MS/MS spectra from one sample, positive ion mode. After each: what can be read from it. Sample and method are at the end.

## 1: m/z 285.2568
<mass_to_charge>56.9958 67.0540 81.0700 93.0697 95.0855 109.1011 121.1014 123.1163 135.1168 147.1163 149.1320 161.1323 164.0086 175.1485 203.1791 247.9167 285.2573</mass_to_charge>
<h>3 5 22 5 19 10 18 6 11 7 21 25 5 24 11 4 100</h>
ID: Composition C21H33+; not identified further. It comes off at 6.3 min.
Structure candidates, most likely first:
0.45 pregnanediol, CC(O)C1CCC2C3CCC4CC(O)CCC4(C)C3CCC12C as [M+H-2H2O]+
0.04 5alpha-pregnene-3beta-ol, C=CC1CCC2C3CCC4CC(O)CCC4(C)C3CCC12C as [M+H-H2O]+
0.51 other
Peaks:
285.2573 C21H33+ (precursor)
203.1791 C15H23+ loss of C6H10
175.1485 C13H19+
161.1323 C12H17+
149.1320 C11H17+
147.1163 C11H15+
135.1168 C10H15+
123.1163 C9H15+
121.1014 C9H13+
109.1011 C8H13+
95.0855 C7H11+
93.0697 C7H9+
81.0700 C6H9+
67.0540 C5H7+

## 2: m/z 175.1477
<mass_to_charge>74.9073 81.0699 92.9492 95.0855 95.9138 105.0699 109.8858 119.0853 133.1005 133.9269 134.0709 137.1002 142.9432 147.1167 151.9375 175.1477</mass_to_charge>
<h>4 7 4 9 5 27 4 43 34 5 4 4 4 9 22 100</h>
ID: Composition C13H19+; not identified further. It comes off at 6.4 min.
Peaks:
175.1477 C13H19+ (precursor)
147.1167 C11H15+ loss of C2H4
133.1005 C10H13+ loss of C3H6
119.0853 C9H11+ loss of C4H8
105.0699 C8H9+ loss of C5H10
95.0855 C7H11+ loss of C6H8
81.0699 C6H9+ loss of C7H10

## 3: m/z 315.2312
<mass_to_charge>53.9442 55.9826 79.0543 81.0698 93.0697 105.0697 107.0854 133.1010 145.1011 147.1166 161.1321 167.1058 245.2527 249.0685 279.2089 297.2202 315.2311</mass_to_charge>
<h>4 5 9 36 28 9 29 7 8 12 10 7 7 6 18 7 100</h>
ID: Composition C21H31O2+; not identified further. It comes off at 6.5 min.
Peaks:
315.2311 C21H31O2+ (precursor)
297.2202 C21H29O+ loss of H2O
167.1058 C10H15O2+
161.1321 C12H17+
147.1166 C11H15+
145.1011 C11H13+
133.1010 C10H13+
107.0854 C8H11+
105.0697 C8H9+
93.0697 C7H9+
81.0698 C6H9+
79.0543 C6H7+

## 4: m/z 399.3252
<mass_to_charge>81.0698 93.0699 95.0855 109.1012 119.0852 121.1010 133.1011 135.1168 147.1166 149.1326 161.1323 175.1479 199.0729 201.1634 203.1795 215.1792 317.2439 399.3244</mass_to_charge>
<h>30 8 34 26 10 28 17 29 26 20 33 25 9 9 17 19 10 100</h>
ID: C27H43O2+; most likely C27H46O4 as [M+H-2H2O]+. No structure assigned. Likely class: Steroids and steroid derivatives. It comes off at 6.6 min.
Structure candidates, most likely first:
0.21 3beta,7beta-Dihydroxy-5beta-cholestan-26-oic acid, CC(CCCC(C)C1CCC2C3C(O)CC4CC(O)CCC4(C)C3CCC12C)C(=O)O as [M+H-2H2O]+
0.20 3-hydroxy-5-cholestenoic acid, CC(CCCC(C)C1CCC2C3CC=C4CC(O)CCC4(C)C3CCC12C)C(=O)O as [M+H-H2O]+
0.59 other
Peaks:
399.3244 C27H43O2+ (precursor)
215.1792 C16H23+
203.1795 C15H23+
201.1634 C15H21+
175.1479 C13H19+
161.1323 C12H17+
149.1326 C11H17+
147.1166 C11H15+
135.1168 C10H15+
133.1011 C10H13+
121.1010 C9H13+
119.0852 C9H11+
109.1012 C8H13+
95.0855 C7H11+
93.0699 C7H9+
81.0698 C6H9+

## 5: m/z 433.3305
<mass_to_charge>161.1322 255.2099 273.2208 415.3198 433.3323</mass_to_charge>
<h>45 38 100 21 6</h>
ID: Composition C27H45O4+; not identified further. It comes off at 6.7 min.
Peaks:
433.3323 C27H45O4+ (precursor)
415.3198 C27H43O3+ loss of H2O
273.2208 C19H29O+
255.2099 C19H27+
161.1322 C12H17+

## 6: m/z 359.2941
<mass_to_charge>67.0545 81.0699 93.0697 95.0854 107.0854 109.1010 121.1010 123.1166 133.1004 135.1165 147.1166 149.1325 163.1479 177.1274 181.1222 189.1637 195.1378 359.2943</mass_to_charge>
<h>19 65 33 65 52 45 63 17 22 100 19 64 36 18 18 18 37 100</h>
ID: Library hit: Lithocholic acid; C24H40O3; [M+H-H2O]+; C1CC2CC(O)CCC2(C)C2CCC3(C)C(C(C)CCC(=O)O)CCC3C12. Class: Lipids and lipid-like molecules / Steroids and steroid derivatives. It comes off at 6.8 min.
Peaks:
359.2943 C24H39O2+ (precursor)
195.1378 C12H19O2+
189.1637 C14H21+
181.1222 C11H17O2+
177.1274 C12H17O+
163.1479 C12H19+
149.1325 C11H17+
147.1166 C11H15+
135.1165 C10H15+
133.1004 C10H13+
123.1166 C9H15+
121.1010 C9H13+
109.1010 C8H13+
107.0854 C8H11+
95.0854 C7H11+
93.0697 C7H9+
81.0699 C6H9+
67.0545 C5H7+

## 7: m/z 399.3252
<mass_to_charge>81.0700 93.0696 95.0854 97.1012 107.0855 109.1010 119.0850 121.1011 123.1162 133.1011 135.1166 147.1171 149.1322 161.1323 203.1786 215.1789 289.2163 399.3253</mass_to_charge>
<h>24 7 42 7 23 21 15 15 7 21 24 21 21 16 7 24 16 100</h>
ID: C27H43O2+; most likely C27H46O4 as [M+H-2H2O]+. No structure assigned. Likely class: Steroids and steroid derivatives. It comes off at 6.8 min.
Structure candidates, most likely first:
0.20 3beta,7beta-Dihydroxy-5beta-cholestan-26-oic acid, CC(CCCC(C)C1CCC2C3C(O)CC4CC(O)CCC4(C)C3CCC12C)C(=O)O as [M+H-2H2O]+
0.20 3-hydroxy-5-cholestenoic acid, CC(CCCC(C)C1CCC2C3CC=C4CC(O)CCC4(C)C3CCC12C)C(=O)O as [M+H-H2O]+
0.60 other
Peaks:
399.3253 C27H43O2+ (precursor)
289.2163 C19H29O2+
215.1789 C16H23+
203.1786 C15H23+
161.1323 C12H17+
149.1322 C11H17+
147.1171 C11H15+
135.1166 C10H15+
133.1011 C10H13+
123.1162 C9H15+
121.1011 C9H13+
119.0850 C9H11+
109.1010 C8H13+
107.0855 C8H11+
97.1012 C7H13+
95.0854 C7H11+
93.0696 C7H9+
81.0700 C6H9+

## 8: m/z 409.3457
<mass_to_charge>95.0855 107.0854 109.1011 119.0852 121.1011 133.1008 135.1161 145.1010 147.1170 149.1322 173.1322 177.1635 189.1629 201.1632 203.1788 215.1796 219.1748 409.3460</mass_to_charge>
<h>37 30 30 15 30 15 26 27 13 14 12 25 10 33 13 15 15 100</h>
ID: Composition C29H45O+; not identified further. It comes off at 7.0 min.
Peaks:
409.3460 C29H45O+ (precursor)
219.1748 C15H23O+
215.1796 C16H23+
203.1788 C15H23+
201.1632 C15H21+
189.1629 C14H21+
177.1635 C13H21+
173.1322 C13H17+
149.1322 C11H17+
147.1170 C11H15+
145.1010 C11H13+
135.1161 C10H15+
133.1008 C10H13+
121.1011 C9H13+
119.0852 C9H11+
109.1011 C8H13+
107.0854 C8H11+
95.0855 C7H11+

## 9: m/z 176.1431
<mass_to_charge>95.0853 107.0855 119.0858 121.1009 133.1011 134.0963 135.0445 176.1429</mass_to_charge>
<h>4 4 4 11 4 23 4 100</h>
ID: Composition C12H18N+; not identified further. It comes off at 7.1 min.
Peaks:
176.1429 C12H18N+ (precursor)
134.0963 C9H12N+ loss of C3H6
133.1011 C10H13+ loss of C2H5N
121.1009 C9H13+ loss of C3H5N
119.0858 C9H11+ loss of C3H7N
107.0855 C8H11+ loss of C4H7N
95.0853 C7H11+ loss of C5H7N

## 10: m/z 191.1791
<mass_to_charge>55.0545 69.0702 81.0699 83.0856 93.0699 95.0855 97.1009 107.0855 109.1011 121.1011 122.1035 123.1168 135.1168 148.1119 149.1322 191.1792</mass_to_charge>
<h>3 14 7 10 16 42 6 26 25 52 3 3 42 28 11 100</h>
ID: Composition C14H23+; not identified further. It comes off at 7.5 min.
Peaks:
191.1792 C14H23+ (precursor)
149.1322 C11H17+ loss of C3H6
135.1168 C10H15+ loss of C4H8
123.1168 C9H15+ loss of C5H8
121.1011 C9H13+ loss of C5H10
109.1011 C8H13+ loss of C6H10
107.0855 C8H11+ loss of C6H12
97.1009 C7H13+ loss of C7H10
95.0855 C7H11+ loss of C7H12
93.0699 C7H9+ loss of C7H14
83.0856 C6H11+
81.0699 C6H9+
69.0702 C5H9+
55.0545 C4H7+

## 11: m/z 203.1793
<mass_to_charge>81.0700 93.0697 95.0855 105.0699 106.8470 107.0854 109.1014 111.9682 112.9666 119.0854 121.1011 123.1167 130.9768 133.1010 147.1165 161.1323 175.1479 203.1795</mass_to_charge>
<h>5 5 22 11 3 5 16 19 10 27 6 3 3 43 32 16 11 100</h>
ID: Composition C15H23+; not identified further. It comes off at 7.5 min.
Peaks:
203.1795 C15H23+ (precursor)
175.1479 C13H19+ loss of C2H4
161.1323 C12H17+ loss of C3H6
147.1165 C11H15+ loss of C4H8
133.1010 C10H13+ loss of C5H10
123.1167 C9H15+ loss of C6H8
121.1011 C9H13+ loss of C6H10
119.0854 C9H11+ loss of C6H12
109.1014 C8H13+ loss of C7H10
107.0854 C8H11+ loss of C7H12
105.0699 C8H9+ loss of C7H14
95.0855 C7H11+
93.0697 C7H9+
81.0700 C6H9+

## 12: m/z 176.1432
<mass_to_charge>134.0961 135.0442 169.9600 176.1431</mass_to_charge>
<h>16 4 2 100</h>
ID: Composition C12H18N+; not identified further. It comes off at 7.6 min.
Peaks:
176.1431 C12H18N+ (precursor)
134.0961 C9H12N+ loss of C3H6

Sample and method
Sample origin: Rattus
Instrument: Q Exactive
Preparation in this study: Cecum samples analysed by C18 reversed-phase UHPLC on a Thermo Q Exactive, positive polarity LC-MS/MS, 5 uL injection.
Material: cecum
Method: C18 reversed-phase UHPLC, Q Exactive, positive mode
Dataset: SEED - Rat Cecum
Repository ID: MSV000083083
